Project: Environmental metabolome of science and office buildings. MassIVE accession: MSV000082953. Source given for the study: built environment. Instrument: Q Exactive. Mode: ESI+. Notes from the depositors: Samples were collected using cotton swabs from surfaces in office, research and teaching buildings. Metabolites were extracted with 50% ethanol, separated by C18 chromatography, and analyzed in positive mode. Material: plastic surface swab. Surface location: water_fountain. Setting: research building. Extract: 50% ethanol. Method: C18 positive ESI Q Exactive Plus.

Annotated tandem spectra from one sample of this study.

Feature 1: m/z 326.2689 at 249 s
326.2685:310[C19H36NO3+ precursor] 172.1330:115[C9H18NO2+ (loss of C10H18O)] 156.1463:54 155.1428:999[C10H19O+ (loss of C9H17NO2)] 113.0960:42[C7H13O+] 95.0854:54[C7H11+] 85.1011:36 81.0698:34 71.0491:78[C4H7O+]
Annotation?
Ion formula C19H36NO3+; adduct and structure open. (p = 0.93)

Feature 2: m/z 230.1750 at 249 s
213.1676:77 213.0910:31 212.1643:999[C12H22NO2+ (loss of H2O)] 194.1535:32 184.1695:63[C11H22NO+ (loss of CH2O2)] 167.1429:83[C11H19O+ (loss of CH5NO2)] 166.1588:170[C11H20N+ (loss of CH2O2 + H2O)] 149.1323:157[C11H17+ (loss of CH7NO3)] 107.0854:31 93.0698:35 83.0854:61[C6H11+ (loss of C6H13NO3)] 81.0698:43[C6H9+ (loss of C6H15NO3)] 69.0699:39
What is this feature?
C12H24NO3+; most likely C12H23NO3 as [M+H]+. No structure assigned. Likely class: Fatty Acyls. (p = 0.98).
Possible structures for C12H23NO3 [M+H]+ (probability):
- 12-amino-12-oxododecanoic acid, NC(=O)CCCCCCCCCCC(=O)O (in silico) 21%
- not listed 79%

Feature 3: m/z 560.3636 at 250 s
177.1120:140[C8H17O4+] 175.0965:51[C8H15O4+] 133.0858:534[C6H13O3+] 131.0703:74[C6H11O3+] 130.0862:40 107.0702:36 89.0596:999[C4H9O2+] 87.0440:312[C4H7O2+] 73.0648:32 73.0284:49[C3H5O2+]
Which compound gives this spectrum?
C25H54NO12+; most likely C25H50O12 as [M+NH4]+. No structure assigned. Likely class: Organooxygen compounds. (p = 0.98).
Possible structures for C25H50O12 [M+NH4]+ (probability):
- C=CCOCCOCCOCCOCCOCCOCCOCCOCCOCCOCCOCCO 44%
- CC(C)(C)OC(=O)CCOCCOCCOCCOCCOCCOCCOCCOCCOCCO 5%
- C=C(C)OCCOCCOCCOCCOCCOCCOCCOCCOCCOCCOCCO (in silico) 3%
- not listed 48%
